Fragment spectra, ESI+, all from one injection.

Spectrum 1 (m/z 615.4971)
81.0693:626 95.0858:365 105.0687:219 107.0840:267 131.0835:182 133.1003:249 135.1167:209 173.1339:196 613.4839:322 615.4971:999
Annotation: Best ion formula, uncertain: C39H67O5+. Eluted at 1483 s.
Peaks:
- 81.0693: C6H9+
- 95.0858: C7H11+
- 105.0687: C8H9+
- 133.1003: C10H13+
- 135.1167: C10H15+
- 615.4971: C39H67O5+ precursor

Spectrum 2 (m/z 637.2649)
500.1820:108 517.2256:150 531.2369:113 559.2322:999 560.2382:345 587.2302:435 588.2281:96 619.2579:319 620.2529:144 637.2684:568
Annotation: No annotation. Eluted at 1484 s.

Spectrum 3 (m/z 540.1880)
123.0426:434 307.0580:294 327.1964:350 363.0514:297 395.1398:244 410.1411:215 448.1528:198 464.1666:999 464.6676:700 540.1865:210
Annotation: No annotation. Eluted at 1484 s.

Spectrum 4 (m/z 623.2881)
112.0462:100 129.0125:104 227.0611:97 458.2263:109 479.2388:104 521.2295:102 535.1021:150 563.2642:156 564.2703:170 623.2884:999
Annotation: Not annotated. Eluted at 1488 s.

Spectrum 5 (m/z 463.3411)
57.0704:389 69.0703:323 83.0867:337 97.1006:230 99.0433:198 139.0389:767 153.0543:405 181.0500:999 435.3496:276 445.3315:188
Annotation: The ion is C28H47O5+. Eluted at 1490 s.
Peaks:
- 57.0704: C4H9+
- 69.0703: C5H9+
- 97.1006: C7H13+
- 99.0433: C5H7O2+
- 139.0389: C7H7O3+
- 153.0543: C8H9O3+
- 181.0500: C9H9O4+
- 445.3315: C28H45O4+ loss of H2O

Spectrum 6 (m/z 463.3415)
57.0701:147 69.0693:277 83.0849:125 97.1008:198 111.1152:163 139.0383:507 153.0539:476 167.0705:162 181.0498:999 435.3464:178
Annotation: The ion is C28H47O5+. Eluted at 1490 s.
Peaks:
- 57.0701: C4H9+
- 69.0693: C5H9+
- 83.0849: C6H11+
- 97.1008: C7H13+
- 139.0383: C7H7O3+
- 153.0539: C8H9O3+
- 167.0705: C9H11O3+
- 181.0498: C9H9O4+
- 435.3464: C27H47O4+ loss of CO

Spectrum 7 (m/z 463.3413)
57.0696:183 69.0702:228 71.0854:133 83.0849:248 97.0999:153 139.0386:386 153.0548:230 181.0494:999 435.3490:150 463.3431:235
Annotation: The ion is C28H47O5+. Eluted at 1491 s.
Peaks:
- 57.0696: C4H9+
- 69.0702: C5H9+
- 71.0854: C5H11+
- 83.0849: C6H11+
- 97.0999: C7H13+
- 139.0386: C7H7O3+
- 153.0548: C8H9O3+
- 181.0494: C9H9O4+
- 463.3431: C28H47O5+ precursor

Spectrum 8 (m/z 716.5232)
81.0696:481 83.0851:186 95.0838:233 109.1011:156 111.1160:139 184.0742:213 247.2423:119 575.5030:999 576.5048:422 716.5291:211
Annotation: The ion is C39H75NO8P+. Class: Glycerophospholipids. Eluted at 1491 s.
Peaks:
- 81.0696: C6H9+
- 83.0851: C6H11+
- 109.1011: C8H13+
- 111.1160: C8H15+
- 184.0742: C12H10NO+
- 247.2423: C18H31+
- 575.5030: C37H67O4+ loss of C2H8NO4P

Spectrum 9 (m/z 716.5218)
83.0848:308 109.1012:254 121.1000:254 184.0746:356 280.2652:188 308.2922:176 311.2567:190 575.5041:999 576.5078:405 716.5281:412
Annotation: The ion is C39H75NO8P+. Eluted at 1492 s.
Peaks:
- 83.0848: C6H11+
- 109.1012: C8H13+
- 121.1000: C9H13+
- 184.0746: C12H10NO+
- 308.2922: C20H38NO+
- 311.2567: C19H35O3+
- 575.5041: C37H67O4+ loss of C2H8NO4P
- 716.5281: C39H75NO8P+ precursor

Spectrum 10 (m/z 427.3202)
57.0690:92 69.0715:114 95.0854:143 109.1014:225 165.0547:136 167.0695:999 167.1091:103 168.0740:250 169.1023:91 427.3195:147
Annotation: The ion is C28H43O3+. Class: Prenol lipids. Eluted at 1492 s.
Peaks:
- 57.0690: C4H9+
- 95.0854: C7H11+
- 109.1014: C8H13+
- 165.0547: C9H9O3+
- 167.0695: C9H11O3+
- 427.3195: C28H43O3+ precursor

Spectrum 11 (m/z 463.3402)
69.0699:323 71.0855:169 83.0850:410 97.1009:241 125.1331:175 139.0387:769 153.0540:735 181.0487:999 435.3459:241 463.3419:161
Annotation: The ion is C28H47O5+. Eluted at 1497 s.
Peaks:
- 69.0699: C5H9+
- 71.0855: C5H11+
- 83.0850: C6H11+
- 97.1009: C7H13+
- 139.0387: C7H7O3+
- 153.0540: C8H9O3+
- 181.0487: C9H9O4+
- 435.3459: C27H47O4+ loss of CO
- 463.3419: C28H47O5+ precursor

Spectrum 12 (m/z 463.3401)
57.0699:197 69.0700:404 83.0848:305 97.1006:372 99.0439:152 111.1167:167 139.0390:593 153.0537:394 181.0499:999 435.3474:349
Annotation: The ion is C28H47O5+. Eluted at 1498 s.
Peaks:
- 57.0699: C4H9+
- 69.0700: C5H9+
- 83.0848: C6H11+
- 97.1006: C7H13+
- 99.0439: C5H7O2+
- 111.1167: C8H15+
- 139.0390: C7H7O3+
- 153.0537: C8H9O3+
- 181.0499: C9H9O4+
- 435.3474: C27H47O4+ loss of CO

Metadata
Source: Nepenthes x ventrata
Mass spectrometer: Bruker Daltonics maXis series
This injection: time: 72 h; extract: polar (methanol buffer); treatment: untreated (no prey); method: concentrated injection, positive mode; material: leaf blade
Study: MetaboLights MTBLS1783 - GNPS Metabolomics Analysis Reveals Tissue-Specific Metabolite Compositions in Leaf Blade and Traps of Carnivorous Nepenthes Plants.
Keywords: GNPS Metabolomics MetaboLights
